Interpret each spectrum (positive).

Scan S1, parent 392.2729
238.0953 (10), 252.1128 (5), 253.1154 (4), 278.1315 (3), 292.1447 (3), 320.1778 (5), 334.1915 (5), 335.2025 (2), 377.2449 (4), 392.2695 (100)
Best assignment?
Streptorubin, C25H33N3O, [M+H]+, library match (level 2). SMILES CCCCC1CCCCCCC2=NC(=Cc3[nH]c(-c4ccc[nH]4)cc3OC)C1=C2. It comes off at 3.3 min.
Peaks: m/z 392.2695 precursor; m/z 334.1915 C21H24N3O+ from *C1CCCCCCC2=NC(=Cc3[nH]c(-c4ccc[nH]4)cc3OC)C1=C2; m/z 320.1778 C20H22N3O+; m/z 292.1447 C18H18N3O+; m/z 278.1315 C17H16N3O+; m/z 252.1128 C15H14N3O+; m/z 238.0953 C14H12N3O+

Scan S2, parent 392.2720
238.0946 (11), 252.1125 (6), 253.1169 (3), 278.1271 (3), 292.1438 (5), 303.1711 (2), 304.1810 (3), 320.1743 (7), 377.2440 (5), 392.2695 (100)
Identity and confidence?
Streptorubin, C25H33N3O, [M+H]+, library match (level 2). SMILES CCCCC1CCCCCCC2=NC(=Cc3[nH]c(-c4ccc[nH]4)cc3OC)C1=C2. It comes off at 3.4 min.
Peaks: m/z 392.2695 precursor; m/z 320.1743 C20H22N3O+; m/z 304.1810 C20H22N3+; m/z 292.1438 C18H18N3O+; m/z 278.1271 C17H16N3O+; m/z 252.1125 C15H14N3O+

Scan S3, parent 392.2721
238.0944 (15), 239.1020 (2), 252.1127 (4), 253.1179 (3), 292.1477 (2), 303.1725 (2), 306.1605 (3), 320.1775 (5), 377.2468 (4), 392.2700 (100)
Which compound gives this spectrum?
[M+H]+ of Streptorubin (C25H33N3O); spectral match. CCCCC1CCCCCCC2=NC(=Cc3[nH]c(-c4ccc[nH]4)cc3OC)C1=C2. It comes off at 3.5 min.
Peaks: m/z 392.2700 precursor; m/z 320.1775 C20H22N3O+; m/z 306.1605 C19H20N3O+; m/z 303.1725 C22H23O+; m/z 252.1127 C15H14N3O+

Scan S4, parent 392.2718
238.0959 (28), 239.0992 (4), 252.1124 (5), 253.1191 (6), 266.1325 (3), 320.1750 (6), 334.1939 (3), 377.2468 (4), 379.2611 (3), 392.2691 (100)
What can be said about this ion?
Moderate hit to Streptorubin, C1=C2C(=Cc3[nH]c(-c4ccc[nH]4)cc3OC)N=C1CCCCCCC2CCCC; C25H33N3O as [M+H]+. The formula is firmer than the structure. It comes off at 3.8 min.
Peaks: m/z 392.2691 precursor; m/z 334.1939 C21H24N3O+; m/z 320.1750 C20H22N3O+; m/z 252.1124 C15H14N3O+; m/z 238.0959 C14H12N3O+

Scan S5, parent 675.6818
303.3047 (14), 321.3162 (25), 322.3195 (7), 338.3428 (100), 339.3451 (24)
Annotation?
The ion is C44H87N2O2+. It comes off at 5.1 min.
Peaks: m/z 338.3428 C22H44NO+; m/z 321.3162 C22H41O+; m/z 303.3047 C22H39+

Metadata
Source given for the study: Marine Actinomycetes
Instrument: micrOTOF-Q II
Study design: Butanol extracts of small-scale cultures of marine actinomycete strains from a culture collection were profiled by LC-MS. Each run is a different strain, so the dataset is a survey of strain chemistry and not a designed comparison.
Preparation in this study: Small-scale cultures in ISP2 medium extracted with butanol; analysed by LC-MS on a micrOTOF-Q II.
Extract: butanol
Material: culture extract
Medium: ISP2
Strain: CNX117
Data set: 1000Actinomycetes-Butanol
